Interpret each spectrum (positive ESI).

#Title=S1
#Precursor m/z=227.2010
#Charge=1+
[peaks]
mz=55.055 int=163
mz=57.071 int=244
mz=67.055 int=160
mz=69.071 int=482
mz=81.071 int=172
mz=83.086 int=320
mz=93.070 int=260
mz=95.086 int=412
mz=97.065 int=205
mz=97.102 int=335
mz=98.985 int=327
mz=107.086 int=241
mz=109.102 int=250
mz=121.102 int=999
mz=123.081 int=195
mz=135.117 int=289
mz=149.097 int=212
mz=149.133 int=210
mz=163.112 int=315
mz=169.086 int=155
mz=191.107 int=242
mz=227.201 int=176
Ion C14H27O2+, likely [M+H]+ of C14H26O2; structure open. Likely class: Fatty Acyls. Estimated probability 0.94. RT 17.7 min.
Peak assignments: m/z 227.201 C14H27O2+ precursor | m/z 149.133 C11H17+ (loss of C3H10O2) | m/z 123.081 C8H11O+ | m/z 121.102 C9H13+ | m/z 109.102 C8H13+ | m/z 107.086 C8H11+ | m/z 97.102 C7H13+ | m/z 97.065 C6H9O+ | m/z 95.086 C7H11+ | m/z 93.070 C7H9+ | m/z 83.086 C6H11+ | m/z 81.071 C6H9+ | m/z 69.071 C5H9+ | m/z 67.055 C5H7+ | m/z 57.071 C4H9+ | m/z 55.055 C4H7+

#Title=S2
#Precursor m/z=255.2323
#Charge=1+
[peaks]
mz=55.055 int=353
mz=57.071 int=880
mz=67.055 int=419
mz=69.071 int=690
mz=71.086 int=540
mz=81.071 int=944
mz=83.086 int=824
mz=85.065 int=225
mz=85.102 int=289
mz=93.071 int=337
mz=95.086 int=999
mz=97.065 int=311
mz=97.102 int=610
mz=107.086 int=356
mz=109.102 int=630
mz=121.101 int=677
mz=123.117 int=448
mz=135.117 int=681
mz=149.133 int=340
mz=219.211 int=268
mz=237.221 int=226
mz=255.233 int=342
Composition C16H31O2+; not identified further. Likely class: Fatty Acyls. Estimated probability 1.00. RT 17.7 min.
Peak assignments: m/z 255.233 C16H31O2+ precursor | m/z 237.221 C16H29O+ (loss of H2O) | m/z 219.211 C16H27+ (loss of 2 H2O) | m/z 135.117 C10H15+ | m/z 123.117 C9H15+ | m/z 121.101 C9H13+ | m/z 109.102 C8H13+ | m/z 107.086 C8H11+ | m/z 97.102 C7H13+ | m/z 97.065 C6H9O+ | m/z 95.086 C7H11+ | m/z 93.071 C7H9+ | m/z 85.102 C6H13+ | m/z 85.065 C5H9O+ | m/z 83.086 C6H11+ | m/z 81.071 C6H9+ | m/z 71.086 C5H11+ | m/z 69.071 C5H9+ | m/z 67.055 C5H7+ | m/z 57.071 C4H9+ | m/z 55.055 C4H7+

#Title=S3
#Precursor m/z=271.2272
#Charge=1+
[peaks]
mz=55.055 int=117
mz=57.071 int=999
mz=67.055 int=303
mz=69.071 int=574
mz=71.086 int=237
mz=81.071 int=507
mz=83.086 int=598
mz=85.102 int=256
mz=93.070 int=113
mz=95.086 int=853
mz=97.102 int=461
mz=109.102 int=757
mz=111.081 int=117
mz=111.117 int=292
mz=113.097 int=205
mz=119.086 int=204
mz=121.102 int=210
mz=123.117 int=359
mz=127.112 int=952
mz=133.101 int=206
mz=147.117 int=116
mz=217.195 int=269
Level 3: related to the [M+H-H2O]+ ion of 9,10-Dihydroxystearic acid, CCCCCCCCC(O)C(O)CCCCCCCC(=O)O, with -C2H4 (-28.0313 Da). That gives C16H31O3+. Treat the relationship as a lead only. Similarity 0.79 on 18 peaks. RT 17.7 min.
Peak assignments: m/z 217.195 C16H25+ (loss of 3 H2O) | m/z 147.117 C11H15+ | m/z 133.101 C10H13+ | m/z 127.112 C8H15O+ | m/z 123.117 C9H15+ | m/z 119.086 C9H11+ | m/z 113.097 C7H13O+ | m/z 111.117 C8H15+ | m/z 109.102 C8H13+ | m/z 97.102 C7H13+ | m/z 95.086 C7H11+ | m/z 85.102 C6H13+ | m/z 83.086 C6H11+ | m/z 81.071 C6H9+ | m/z 71.086 C5H11+ | m/z 69.071 C5H9+ | m/z 67.055 C5H7+ | m/z 57.071 C4H9+ | m/z 55.055 C4H7+

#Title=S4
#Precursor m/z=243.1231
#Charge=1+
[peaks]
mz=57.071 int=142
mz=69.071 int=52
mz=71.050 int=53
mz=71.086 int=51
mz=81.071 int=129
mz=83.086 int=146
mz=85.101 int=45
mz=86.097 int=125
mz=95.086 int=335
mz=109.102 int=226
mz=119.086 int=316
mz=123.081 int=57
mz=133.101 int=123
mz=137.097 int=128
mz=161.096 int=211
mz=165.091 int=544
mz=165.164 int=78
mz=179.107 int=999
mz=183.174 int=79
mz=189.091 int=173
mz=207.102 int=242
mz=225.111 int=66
Formula C12H18O5 ([M+H]+), rings plus double bonds: 4. No structure assigned. RT 17.7 min.
Peak assignments: m/z 207.102 C12H15O3+ (loss of 2 H2O) | m/z 189.091 C12H13O2+ (loss of 3 H2O) | m/z 179.107 C11H15O2+ (loss of CH2O2 + H2O) | m/z 165.091 C10H13O2+ (loss of C2H6O3) | m/z 161.096 C11H13O+ (loss of CH6O4) | m/z 137.097 C9H13O+ | m/z 133.101 C10H13+ | m/z 123.081 C8H11O+ | m/z 119.086 C9H11+ | m/z 109.102 C8H13+ | m/z 95.086 C7H11+ | m/z 85.101 C6H13+ | m/z 83.086 C6H11+ | m/z 81.071 C6H9+ | m/z 71.086 C5H11+ | m/z 71.050 C4H7O+ | m/z 69.071 C5H9+ | m/z 57.071 C4H9+

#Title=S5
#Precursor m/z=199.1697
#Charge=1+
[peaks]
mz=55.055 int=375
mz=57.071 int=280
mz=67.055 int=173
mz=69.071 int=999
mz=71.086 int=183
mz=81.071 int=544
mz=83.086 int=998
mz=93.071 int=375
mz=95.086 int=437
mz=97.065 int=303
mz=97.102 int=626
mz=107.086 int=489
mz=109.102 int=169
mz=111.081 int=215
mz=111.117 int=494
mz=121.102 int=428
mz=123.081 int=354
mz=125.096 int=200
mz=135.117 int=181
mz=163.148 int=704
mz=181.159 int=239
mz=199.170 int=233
Ion C12H23O2+, likely [M+H]+ of C12H22O2; structure open. Estimated probability 0.96. RT 17.8 min.
Peak assignments: m/z 199.170 C12H23O2+ precursor | m/z 181.159 C12H21O+ (loss of H2O) | m/z 163.148 C12H19+ (loss of 2 H2O) | m/z 135.117 C10H15+ (loss of C2H8O2) | m/z 125.096 C8H13O+ (loss of C4H10O) | m/z 121.102 C9H13+ (loss of C3H10O2) | m/z 111.117 C8H15+ (loss of C4H8O2) | m/z 111.081 C7H11O+ (loss of C5H12O) | m/z 109.102 C8H13+ (loss of C4H10O2) | m/z 107.086 C8H11+ (loss of C4H12O2) | m/z 97.102 C7H13+ | m/z 97.065 C6H9O+ | m/z 95.086 C7H11+ | m/z 93.071 C7H9+ | m/z 83.086 C6H11+ | m/z 81.071 C6H9+ | m/z 71.086 C5H11+ | m/z 69.071 C5H9+ | m/z 67.055 C5H7+ | m/z 57.071 C4H9+ | m/z 55.055 C4H7+
Possible structures for C12H22O2 [M+H]+ (probability): 0.06 5-Dodecanolide, CCCCCCCC1CCCC(=O)O1 | 0.04 oct-7-enyl 2-methylpropanoate, C=CCCCCCCOC(=O)C(C)C | 0.90 none of these

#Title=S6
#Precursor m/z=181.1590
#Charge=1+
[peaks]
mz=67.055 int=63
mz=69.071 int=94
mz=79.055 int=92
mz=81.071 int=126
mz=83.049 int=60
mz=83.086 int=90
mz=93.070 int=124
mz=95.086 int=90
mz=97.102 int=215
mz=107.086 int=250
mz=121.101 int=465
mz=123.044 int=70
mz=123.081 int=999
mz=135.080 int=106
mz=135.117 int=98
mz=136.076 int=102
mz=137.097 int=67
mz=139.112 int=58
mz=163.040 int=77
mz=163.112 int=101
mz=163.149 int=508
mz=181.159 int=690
Composition C12H21O+; not identified further. Estimated probability 1.00. RT 17.7 min.
Peak assignments: m/z 181.159 C12H21O+ precursor | m/z 163.149 C12H19+ (loss of H2O) | m/z 139.112 C9H15O+ (loss of C3H6) | m/z 137.097 C9H13O+ (loss of C3H8) | m/z 135.117 C10H15+ (loss of C2H6O) | m/z 123.081 C8H11O+ (loss of C4H10) | m/z 121.101 C9H13+ (loss of C3H8O) | m/z 107.086 C8H11+ (loss of C4H10O) | m/z 97.102 C7H13+ (loss of C5H8O) | m/z 95.086 C7H11+ (loss of C5H10O) | m/z 93.070 C7H9+ (loss of C5H12O) | m/z 83.086 C6H11+ (loss of C6H10O) | m/z 83.049 C5H7O+ (loss of C7H14) | m/z 81.071 C6H9+ | m/z 79.055 C6H7+ | m/z 69.071 C5H9+ | m/z 67.055 C5H7+

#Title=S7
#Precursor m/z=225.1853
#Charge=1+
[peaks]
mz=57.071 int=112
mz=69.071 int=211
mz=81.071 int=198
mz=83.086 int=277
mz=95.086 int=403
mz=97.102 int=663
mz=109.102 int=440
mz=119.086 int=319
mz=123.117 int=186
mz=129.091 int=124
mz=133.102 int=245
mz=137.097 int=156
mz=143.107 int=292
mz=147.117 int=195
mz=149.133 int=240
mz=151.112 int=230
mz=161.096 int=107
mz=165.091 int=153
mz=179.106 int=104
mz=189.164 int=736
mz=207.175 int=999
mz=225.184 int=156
Composition C14H25O2+; not identified further. Estimated probability 1.00. RT 17.7 min.
Peak assignments: m/z 225.184 C14H25O2+ precursor | m/z 207.175 C14H23O+ (loss of H2O) | m/z 189.164 C14H21+ (loss of 2 H2O) | m/z 151.112 C10H15O+ (loss of C4H10O) | m/z 149.133 C11H17+ (loss of C3H8O2) | m/z 147.117 C11H15+ (loss of C3H10O2) | m/z 143.107 C8H15O2+ (loss of C6H10) | m/z 137.097 C9H13O+ (loss of C5H12O) | m/z 129.091 C7H13O2+ (loss of C7H12) | m/z 123.117 C9H15+ | m/z 119.086 C9H11+ | m/z 109.102 C8H13+ | m/z 97.102 C7H13+ | m/z 95.086 C7H11+ | m/z 83.086 C6H11+ | m/z 81.071 C6H9+ | m/z 69.071 C5H9+ | m/z 57.071 C4H9+

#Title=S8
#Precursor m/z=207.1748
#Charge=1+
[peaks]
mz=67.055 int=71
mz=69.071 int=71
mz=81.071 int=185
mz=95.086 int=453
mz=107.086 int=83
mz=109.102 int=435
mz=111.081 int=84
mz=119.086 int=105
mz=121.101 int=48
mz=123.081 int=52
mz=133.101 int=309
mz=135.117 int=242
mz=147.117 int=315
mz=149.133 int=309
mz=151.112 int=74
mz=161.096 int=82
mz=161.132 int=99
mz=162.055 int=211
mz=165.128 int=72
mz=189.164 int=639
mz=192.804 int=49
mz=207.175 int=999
Composition C14H23O+; not identified further. Estimated probability 1.00. May be an in-source fragment of S7. RT 17.7 min.
Peak assignments: m/z 207.175 C14H23O+ precursor | m/z 189.164 C14H21+ (loss of H2O) | m/z 165.128 C11H17O+ (loss of C3H6) | m/z 161.132 C12H17+ (loss of C2H6O) | m/z 151.112 C10H15O+ (loss of C4H8) | m/z 149.133 C11H17+ (loss of C3H6O) | m/z 147.117 C11H15+ (loss of C3H8O) | m/z 135.117 C10H15+ (loss of C4H8O) | m/z 133.101 C10H13+ (loss of C4H10O) | m/z 123.081 C8H11O+ (loss of C6H12) | m/z 121.101 C9H13+ (loss of C5H10O) | m/z 119.086 C9H11+ (loss of C5H12O) | m/z 111.081 C7H11O+ (loss of C7H12) | m/z 109.102 C8H13+ (loss of C6H10O) | m/z 107.086 C8H11+ | m/z 95.086 C7H11+ | m/z 81.071 C6H9+ | m/z 69.071 C5H9+ | m/z 67.055 C5H7+

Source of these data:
Sample origin: Mus musculus
Instrument: Q-Exactive
Study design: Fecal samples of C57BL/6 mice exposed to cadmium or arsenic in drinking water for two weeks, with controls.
Method: nanoLC Q-Exactive positive DDA
Time: 2 weeks exposure
Strain: C57BL/6
Material: feces
Medium: drinking water
Title: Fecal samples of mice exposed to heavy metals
Keywords: C57BL/6, heavy metal exposure, gut microbiome, gut metabolites
